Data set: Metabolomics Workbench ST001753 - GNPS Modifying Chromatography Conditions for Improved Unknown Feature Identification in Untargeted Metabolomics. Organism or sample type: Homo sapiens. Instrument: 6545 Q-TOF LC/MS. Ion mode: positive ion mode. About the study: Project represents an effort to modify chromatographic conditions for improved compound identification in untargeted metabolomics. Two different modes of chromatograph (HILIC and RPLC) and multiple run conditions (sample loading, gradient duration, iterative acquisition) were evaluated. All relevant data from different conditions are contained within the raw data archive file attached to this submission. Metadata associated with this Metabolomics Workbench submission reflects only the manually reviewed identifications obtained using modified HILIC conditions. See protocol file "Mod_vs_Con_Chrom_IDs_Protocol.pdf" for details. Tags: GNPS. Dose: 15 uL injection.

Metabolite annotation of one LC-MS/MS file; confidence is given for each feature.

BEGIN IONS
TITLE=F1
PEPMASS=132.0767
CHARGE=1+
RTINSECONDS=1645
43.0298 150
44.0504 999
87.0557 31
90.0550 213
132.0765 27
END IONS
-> Assigned ions: 90.0550 C3H8NO2+, 87.0557 C3H7N2O+, 44.0504 C2H6N+. Putatively Creatine (C4H9N3O2, [M+H]+): CN(CC(=O)O)C(=N)N. Class: Organic acids and derivatives / Carboxylic acids and derivatives.

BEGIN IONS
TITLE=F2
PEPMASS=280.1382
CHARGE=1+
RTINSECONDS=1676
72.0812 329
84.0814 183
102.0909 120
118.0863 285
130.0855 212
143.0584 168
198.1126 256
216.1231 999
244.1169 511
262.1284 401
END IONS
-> Fragments: 262.1284 C11H20NO6+, 244.1169 C11H18NO5+, 216.1231 C10H18NO4+, 72.0812 C4H10N+. Level 3: related to the [M+H]+ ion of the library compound, CC(C)(C)C(N)C(=O)OCC(=O)C(O)C(O)C(O)CO, with -CH2 (-14.0157 Da). (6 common, 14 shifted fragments) Formula C11H21NO7, [M+H]+. Probably one CH2 fewer (demethylated form or lower homolog); the site is not known. The link is tentative.

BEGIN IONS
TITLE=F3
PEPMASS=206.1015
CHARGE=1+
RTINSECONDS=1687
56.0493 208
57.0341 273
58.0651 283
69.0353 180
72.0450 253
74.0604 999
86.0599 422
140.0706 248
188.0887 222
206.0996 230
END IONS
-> Fragment formulas: 86.0599 C4H8NO+, 74.0604 C3H8NO+, 58.0651 C3H8N+, 57.0341 C3H5O+. Composition C8H16NO5+; not identified further.

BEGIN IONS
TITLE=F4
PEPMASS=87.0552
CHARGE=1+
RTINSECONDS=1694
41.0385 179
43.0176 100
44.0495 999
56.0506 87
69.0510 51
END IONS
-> Main product ions: 44.0495 C2H6N+, 43.0176 C2H3O+. C3H7N2O+; most likely C3H6N2O as [M+H]+. No structure assigned.
Ranked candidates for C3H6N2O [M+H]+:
2-Imidazolidinone, O=C1NCCN1: 0.32
4-methyl-1,3-diazetidin-2-one, CC1NC(=O)N1: 0.05
4,5-dihydro-1,3-oxazol-2-amine, NC1=NCCO1: 0.03
other: 0.60

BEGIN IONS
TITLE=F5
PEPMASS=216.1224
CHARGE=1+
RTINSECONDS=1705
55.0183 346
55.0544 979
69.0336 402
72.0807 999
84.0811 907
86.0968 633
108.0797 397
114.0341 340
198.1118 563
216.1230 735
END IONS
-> Fragments: 198.1118 C10H16NO3+, 86.0968 C5H12N+, 84.0811 C5H10N+, 72.0807 C4H10N+, 69.0336 C4H5O+, 55.0544 C4H7+. Best ion formula, uncertain: C10H18NO4+.

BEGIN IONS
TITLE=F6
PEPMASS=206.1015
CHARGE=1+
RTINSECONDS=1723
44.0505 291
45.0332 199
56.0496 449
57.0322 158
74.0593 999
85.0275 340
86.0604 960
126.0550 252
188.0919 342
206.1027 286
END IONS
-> Fragment formulas: 86.0604 C4H8NO+, 74.0593 C3H8NO+, 56.0496 C3H6N+. Composition C8H16NO5+; not identified further.
Ranked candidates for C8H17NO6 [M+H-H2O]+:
O=CC(NCCO)C(O)C(O)C(O)CO (in silico): 0.11
O=C(CNCCO)C(O)C(O)C(O)CO (in silico): 0.04
other: 0.85

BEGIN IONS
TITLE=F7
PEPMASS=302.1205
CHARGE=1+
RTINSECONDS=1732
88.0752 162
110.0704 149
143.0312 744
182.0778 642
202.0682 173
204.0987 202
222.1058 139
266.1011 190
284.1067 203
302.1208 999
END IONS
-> Main product ions: 202.0682 C6H13NNaO5+, 182.0778 C7H13NNaO3+, 143.0312 C4H8NaO4+, 88.0752 C4H10NO+. C11H21NNaO7+; most likely C11H21NO7 as [M+Na]+. No structure assigned.
Ranked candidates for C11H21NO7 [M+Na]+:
CC(C)C(NC(C=O)C(O)C(O)C(O)CO)C(=O)O: 0.13
N-(1-deoxy-fructopyranos-1-yl)-valine betaine, CC(C)C(NCC1(O)OCC(O)C(O)C1O)C(=O)O: 0.05
other: 0.82

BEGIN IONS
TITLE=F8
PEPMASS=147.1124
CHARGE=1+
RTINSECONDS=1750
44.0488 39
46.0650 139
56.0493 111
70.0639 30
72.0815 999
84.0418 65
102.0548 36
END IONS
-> Fragments: 72.0815 C4H10N+, 46.0650 C2H8N+. Composition C6H15N2O2+; not identified further.

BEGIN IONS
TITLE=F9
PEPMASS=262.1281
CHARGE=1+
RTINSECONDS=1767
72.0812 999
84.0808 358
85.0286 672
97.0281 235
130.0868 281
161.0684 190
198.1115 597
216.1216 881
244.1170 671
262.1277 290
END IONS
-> Fragments: 216.1216 C10H18NO4+, 72.0812 C4H10N+. acylcarnitine; CAR 4:1;O2; C11H19NO6; [M+H]+.

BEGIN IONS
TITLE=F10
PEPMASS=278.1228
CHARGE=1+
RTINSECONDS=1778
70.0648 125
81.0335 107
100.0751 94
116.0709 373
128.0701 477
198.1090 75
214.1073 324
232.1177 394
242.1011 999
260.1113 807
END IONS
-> Fragments: 260.1113 C11H18NO6+, 242.1011 C11H16NO5+. C11H20NO7+; most likely C11H19NO7 as [M+H]+. No structure assigned. Class: Carboxylic acids and derivatives.
Ranked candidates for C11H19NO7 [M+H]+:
O=C(O)C1CCCN1CC1(O)OCC(O)C(O)C1O: 0.09
N-(1-Deoxy-1-fructosyl)proline, O=C(O)C1CCCN1CC1(O)OC(CO)C(O)C1O: 0.07
O=C(O)C1CCCN1C1C(O)OC(CO)C(O)C1O: 0.04
O=CC(O)C(O)C(O)C(O)CN1CCCC1C(=O)O (in silico): 0.03
other: 0.77

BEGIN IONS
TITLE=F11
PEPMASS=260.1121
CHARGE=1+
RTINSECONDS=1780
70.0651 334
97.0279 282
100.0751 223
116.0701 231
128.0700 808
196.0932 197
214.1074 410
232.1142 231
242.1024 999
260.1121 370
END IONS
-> Assigned ions: 242.1024 C11H16NO5+, 214.1074 C10H16NO4+, 128.0700 C6H10NO2+, 70.0651 C4H8N+. Composition C11H18NO6+; not identified further. Class: Carboxylic acids and derivatives. Co-elutes with F10, which gives this ion as a fragment: possibly formed in the source.

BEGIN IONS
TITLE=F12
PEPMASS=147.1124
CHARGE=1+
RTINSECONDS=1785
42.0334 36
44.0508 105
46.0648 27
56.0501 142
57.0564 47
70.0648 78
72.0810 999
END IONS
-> Main product ions: 72.0810 C4H10N+, 70.0648 C4H8N+, 56.0501 C3H6N+. Composition C6H15N2O2+; not identified further.

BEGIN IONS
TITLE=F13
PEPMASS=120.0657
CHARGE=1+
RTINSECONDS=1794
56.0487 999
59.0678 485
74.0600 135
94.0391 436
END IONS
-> Fragment formulas: 74.0600 C3H8NO+, 56.0487 C3H6N+. C4H10NO3+; most likely C4H9NO3 as [M+H]+. No structure assigned.
Ranked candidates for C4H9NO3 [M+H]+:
threonine, CC(O)C(N)C(=O)O: 0.41
N-Methylserine, CNC(CO)C(=O)O: 0.06
other: 0.53

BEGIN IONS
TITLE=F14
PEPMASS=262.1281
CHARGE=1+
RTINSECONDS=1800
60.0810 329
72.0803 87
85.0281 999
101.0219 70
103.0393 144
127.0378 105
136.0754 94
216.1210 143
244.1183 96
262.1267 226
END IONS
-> Fragment formulas: 127.0378 C6H7O3+, 103.0393 C4H7O3+, 85.0281 C4H5O2+, 60.0810 C3H10N+. acylcarnitine; CAR 4:1;O2; C11H19NO6; [M+H]+.

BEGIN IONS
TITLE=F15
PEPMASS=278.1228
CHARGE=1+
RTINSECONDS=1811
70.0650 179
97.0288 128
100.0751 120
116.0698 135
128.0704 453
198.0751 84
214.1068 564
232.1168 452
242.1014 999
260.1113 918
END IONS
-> Fragments: 260.1113 C11H18NO6+, 242.1014 C11H16NO5+, 214.1068 C10H16NO4+, 128.0704 C6H10NO2+. C11H20NO7+; most likely C11H19NO7 as [M+H]+. No structure assigned. Class: Carboxylic acids and derivatives.
Ranked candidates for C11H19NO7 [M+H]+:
O=C(CN1CCCC1C(=O)O)C(O)C(O)C(O)CO: 0.25
O=C(O)C1CCCN1CC1(O)OCC(O)C(O)C1O: 0.12
N-(1-Deoxy-1-fructosyl)proline, O=C(O)C1CCCN1CC1(O)OC(CO)C(O)C1O: 0.07
O=C(O)C1CCCN1C1C(O)OC(CO)C(O)C1O: 0.05
other: 0.51

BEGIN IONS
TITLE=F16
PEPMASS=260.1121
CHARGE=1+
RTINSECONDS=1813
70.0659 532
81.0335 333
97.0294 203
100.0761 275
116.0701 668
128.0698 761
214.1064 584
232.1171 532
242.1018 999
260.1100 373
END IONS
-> Fragments: 242.1018 C11H16NO5+, 214.1064 C10H16NO4+, 128.0698 C6H10NO2+, 116.0701 C5H10NO2+. Composition C11H18NO6+; not identified further. Class: Carboxylic acids and derivatives. Possibly an in-source product of F15.

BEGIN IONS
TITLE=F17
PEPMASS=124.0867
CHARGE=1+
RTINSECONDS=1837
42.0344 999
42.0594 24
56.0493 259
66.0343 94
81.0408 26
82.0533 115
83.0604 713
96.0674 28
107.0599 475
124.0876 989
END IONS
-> Main product ions: 83.0604 C4H7N2+, 42.0344 C2H4N+. Level 3: related to the [M+H]+ ion of 2,3,5-Trimethylpyrazine, Cc1cnc(C)c(C)n1, with +N -CH (+0.9952 Da). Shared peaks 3, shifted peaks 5. That gives C6H9N3 ([M+H]+). The scaffold is a hypothesis.

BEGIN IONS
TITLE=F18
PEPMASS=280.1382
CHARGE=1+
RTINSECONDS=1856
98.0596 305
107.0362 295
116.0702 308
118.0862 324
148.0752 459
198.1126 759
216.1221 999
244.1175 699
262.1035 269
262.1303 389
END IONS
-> Peaks explained: 244.1175 C11H18NO5+, 216.1221 C10H18NO4+, 198.1126 C10H16NO3+. Best ion formula, uncertain: C11H22NO7+.
Ranked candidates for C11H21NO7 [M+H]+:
CC(C)C(NCC(=O)C(O)C(O)C(O)CO)C(=O)O: 0.21
N-(1-Deoxy-1-fructosyl)valine, CC(C)C(NCC1(O)OC(CO)C(O)C1O)C(=O)O: 0.09
N-(1-deoxy-fructopyranos-1-yl)-valine betaine, CC(C)C(NCC1(O)OCC(O)C(O)C1O)C(=O)O: 0.06
other: 0.64

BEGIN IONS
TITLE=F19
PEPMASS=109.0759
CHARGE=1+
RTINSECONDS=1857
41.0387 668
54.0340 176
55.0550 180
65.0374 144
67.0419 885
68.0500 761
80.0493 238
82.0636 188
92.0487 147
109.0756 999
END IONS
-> Main product ions: 92.0487 C6H6N+, 80.0493 C5H6N+, 68.0500 C4H6N+, 55.0550 C4H7+, 54.0340 C3H4N+, 41.0387 C3H5+. Composition C6H9N2+; not identified further.

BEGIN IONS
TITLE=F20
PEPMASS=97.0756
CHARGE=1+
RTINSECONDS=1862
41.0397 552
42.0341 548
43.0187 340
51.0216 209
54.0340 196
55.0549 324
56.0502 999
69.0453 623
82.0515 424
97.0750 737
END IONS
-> Assigned ions: 69.0453 C3H5N2+, 56.0502 C3H6N+, 55.0549 C4H7+, 54.0340 C3H4N+, 42.0341 C2H4N+, 41.0397 C3H5+. Composition C5H9N2+; not identified further.

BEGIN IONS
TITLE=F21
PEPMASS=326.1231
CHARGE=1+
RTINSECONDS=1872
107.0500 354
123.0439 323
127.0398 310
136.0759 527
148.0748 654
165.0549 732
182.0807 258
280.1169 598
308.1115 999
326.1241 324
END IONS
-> Peaks explained: 308.1115 C15H18NO6+, 280.1169 C14H18NO5+, 165.0549 C9H9O3+, 148.0748 C9H10NO+. Composition C15H20NO7+; not identified further. Class: Carboxylic acids and derivatives.

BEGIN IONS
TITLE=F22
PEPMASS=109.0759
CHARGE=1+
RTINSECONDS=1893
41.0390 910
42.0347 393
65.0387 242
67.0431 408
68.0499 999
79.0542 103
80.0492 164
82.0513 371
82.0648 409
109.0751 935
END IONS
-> Peaks explained: 82.0648 C5H8N+, 68.0499 C4H6N+, 41.0390 C3H5+. Composition C6H9N2+; not identified further.

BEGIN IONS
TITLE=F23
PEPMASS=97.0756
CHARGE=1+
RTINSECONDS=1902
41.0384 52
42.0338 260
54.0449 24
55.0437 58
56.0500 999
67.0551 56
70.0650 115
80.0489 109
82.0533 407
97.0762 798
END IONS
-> Main product ions: 80.0489 C5H6N+, 70.0650 C4H8N+, 56.0500 C3H6N+, 42.0338 C2H4N+, 41.0384 C3H5+. Composition C5H9N2+; not identified further. Class: Azoles.

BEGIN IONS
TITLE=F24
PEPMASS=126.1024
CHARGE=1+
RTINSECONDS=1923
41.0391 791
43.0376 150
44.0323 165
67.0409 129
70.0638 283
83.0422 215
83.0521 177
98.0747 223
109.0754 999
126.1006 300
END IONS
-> Fragment formulas: 109.0754 C6H9N2+, 41.0391 C3H5+. C6H12N3+; most likely C6H11N3 as [M+H]+. No structure assigned. Class: Organonitrogen compounds.
Ranked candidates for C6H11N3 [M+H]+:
1-Methylhistamine, Cn1cnc(CCN)c1: 0.39
4-Methylhistamine, Cc1[nH]cnc1CCN: 0.07
(2-methyl-1H-pyridazin-4-yl)methanamine, CN1C=C(CN)C=CN1: 0.03
other: 0.51

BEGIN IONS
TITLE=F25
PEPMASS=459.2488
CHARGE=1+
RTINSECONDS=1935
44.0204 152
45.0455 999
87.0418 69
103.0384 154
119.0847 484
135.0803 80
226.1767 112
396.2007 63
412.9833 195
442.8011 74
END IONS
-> No annotation.

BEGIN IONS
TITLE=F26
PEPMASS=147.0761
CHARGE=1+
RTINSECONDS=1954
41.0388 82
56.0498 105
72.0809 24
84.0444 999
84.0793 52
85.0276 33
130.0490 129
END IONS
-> Assigned ions: 130.0490 C5H8NO3+, 85.0276 C4H5O2+, 84.0444 C4H6NO+, 56.0498 C3H6N+, 41.0388 C3H5+. Glutamine, C5H10N2O3, [M+H]+, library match (level 2). SMILES N=C(O)CCC(N)C(=O)O. Belongs to Organic acids and derivatives / Carboxylic acids and derivatives.

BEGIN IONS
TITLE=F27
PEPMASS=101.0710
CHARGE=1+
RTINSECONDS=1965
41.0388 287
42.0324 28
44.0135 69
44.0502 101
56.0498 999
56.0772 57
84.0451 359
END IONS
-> Fragments: 84.0451 C4H6NO+, 56.0498 C3H6N+, 41.0388 C3H5+. Composition C4H9N2O+; not identified further.

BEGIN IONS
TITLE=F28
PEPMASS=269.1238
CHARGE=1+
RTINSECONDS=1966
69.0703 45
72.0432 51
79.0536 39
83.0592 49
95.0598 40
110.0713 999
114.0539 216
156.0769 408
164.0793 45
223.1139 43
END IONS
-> Fragments: 156.0769 C6H10N3O2+, 110.0713 C5H8N3+, 83.0592 C4H7N2+. Level 2: N-Acetyl-L-carnosine | C11H16N4O4 | [M+H]+ | CC(=O)NCCC(=O)NC(Cc1cnc[nH]1)C(=O)O

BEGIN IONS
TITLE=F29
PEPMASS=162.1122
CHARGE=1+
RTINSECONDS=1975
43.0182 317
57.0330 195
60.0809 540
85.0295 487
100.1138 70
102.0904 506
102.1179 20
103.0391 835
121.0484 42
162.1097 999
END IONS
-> Main product ions: 103.0391 C4H7O3+, 102.0904 C5H12NO+, 85.0295 C4H5O2+, 60.0809 C3H10N+. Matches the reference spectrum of Carnitine. Formula C7H16NO3, ion [M]+, structure C[N+](C)(C)CC(O)CC(=O)O.

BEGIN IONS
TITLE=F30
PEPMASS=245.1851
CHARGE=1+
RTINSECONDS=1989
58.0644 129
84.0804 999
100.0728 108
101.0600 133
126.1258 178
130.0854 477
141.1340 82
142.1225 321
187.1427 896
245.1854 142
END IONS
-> Fragment formulas: 187.1427 C9H19N2O2+, 142.1225 C8H16NO+, 130.0854 C6H12NO2+, 101.0600 C5H9O2+, 84.0804 C5H10N+, 58.0644 C3H8N+. C12H25N2O3+; most likely C12H24N2O3 as [M+H]+. No structure assigned.
Ranked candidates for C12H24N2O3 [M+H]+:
CC(=O)CC(C)(C)NCCCCC(N)C(=O)O (in silico): 0.13
other: 0.87

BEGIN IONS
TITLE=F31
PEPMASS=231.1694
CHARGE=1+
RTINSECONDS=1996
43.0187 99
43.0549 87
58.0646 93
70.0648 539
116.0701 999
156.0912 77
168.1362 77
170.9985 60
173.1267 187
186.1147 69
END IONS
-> Main product ions: 116.0701 C5H10NO2+, 70.0648 C4H8N+. Composition C11H23N2O3+; not identified further.

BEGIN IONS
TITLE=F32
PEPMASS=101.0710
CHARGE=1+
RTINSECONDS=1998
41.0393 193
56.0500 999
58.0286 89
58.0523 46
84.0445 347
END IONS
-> Main product ions: 84.0445 C4H6NO+, 56.0500 C3H6N+. Composition C4H9N2O+; not identified further.

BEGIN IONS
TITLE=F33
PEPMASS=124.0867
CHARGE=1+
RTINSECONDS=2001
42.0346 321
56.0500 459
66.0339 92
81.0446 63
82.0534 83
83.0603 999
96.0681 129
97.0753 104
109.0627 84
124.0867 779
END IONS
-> Fragment formulas: 83.0603 C4H7N2+, 56.0500 C3H6N+, 42.0346 C2H4N+. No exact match. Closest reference: 2,3,5-Trimethylpyrazine, Cc1cnc(C)c(C)n1 ([M+H]+ 123.0917), shifted by +0.9952 (+N -CH). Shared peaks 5, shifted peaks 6. Likely C6H9N3, observed as [M+H]+. Treat the relationship as a lead only.

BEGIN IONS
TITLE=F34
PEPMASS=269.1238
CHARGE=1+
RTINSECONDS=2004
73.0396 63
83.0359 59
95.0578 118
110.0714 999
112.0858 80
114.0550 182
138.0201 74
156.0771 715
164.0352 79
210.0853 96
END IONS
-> Fragment formulas: 156.0771 C6H10N3O2+, 110.0714 C5H8N3+. Putatively N-Acetyl-L-carnosine (C11H16N4O4, [M+H]+): CC(=O)NCCC(=O)NC(Cc1cnc[nH]1)C(=O)O

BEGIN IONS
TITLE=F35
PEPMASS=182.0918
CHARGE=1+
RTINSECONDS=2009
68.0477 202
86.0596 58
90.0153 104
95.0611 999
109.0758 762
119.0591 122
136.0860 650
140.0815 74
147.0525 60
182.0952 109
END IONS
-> C8H12N3O2+; most likely C8H11N3O2 as [M+H]+. No structure assigned. Class: Carboxylic acids and derivatives.
Ranked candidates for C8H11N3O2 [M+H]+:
CC1NC(C(=O)O)Cc2[nH]cnc21: 0.36
CC1(C(=O)O)Cc2nc[nH]c2CN1: 0.10
CC1(C(=O)O)NCCc2[nH]cnc21: 0.04
Cn1cnc2c1CC(C(=O)O)NC2: 0.03
other: 0.47

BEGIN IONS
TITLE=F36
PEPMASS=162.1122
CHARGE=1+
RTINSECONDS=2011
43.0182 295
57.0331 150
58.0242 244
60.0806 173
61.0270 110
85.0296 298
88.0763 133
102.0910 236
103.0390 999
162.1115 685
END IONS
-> Assigned ions: 103.0390 C4H7O3+, 102.0910 C5H12NO+, 43.0182 C2H3O+. Formula C7H15NO3, ion [M+H]+. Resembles Carnitine (C(C(=O)[O-])C(O)C[N+](C)(C)C) but not peak for peak; possibly an isomer. Compound class: Organic nitrogen compounds > Organonitrogen compounds.

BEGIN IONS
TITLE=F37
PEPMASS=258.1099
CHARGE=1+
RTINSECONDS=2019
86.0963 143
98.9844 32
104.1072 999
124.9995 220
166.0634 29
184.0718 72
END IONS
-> Characteristic ions: 104.1072 choline. [M+H]+ of Glycero-3-phosphocholine (C8H20NO6P); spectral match. C[N+](C)(C)CCOP(=O)([O-])OCC(O)CO. Compound class: Lipids and lipid-like molecules / Glycerophospholipids.

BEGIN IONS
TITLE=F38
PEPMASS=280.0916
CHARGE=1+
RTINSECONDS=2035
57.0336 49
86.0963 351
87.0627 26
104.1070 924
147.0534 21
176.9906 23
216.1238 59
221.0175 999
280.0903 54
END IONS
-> Main product ions: 221.0175 C5H11NaO6P+, 104.1070 C5H14NO+, 86.0963 C5H12N+, 57.0336 C3H5O+. C8H20NO6P, seen as [M+Na]+; assigned to Glycero-3-phosphocholine, C[N+](C)(C)CCOP(=O)([O-])OCC(O)CO. Class: Glycerophospholipids.
Ranked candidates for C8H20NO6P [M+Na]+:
Glycero-3-phosphocholine, C[N+](C)(C)CCOP(=O)([O-])OCC(O)CO: 0.98
other: 0.02
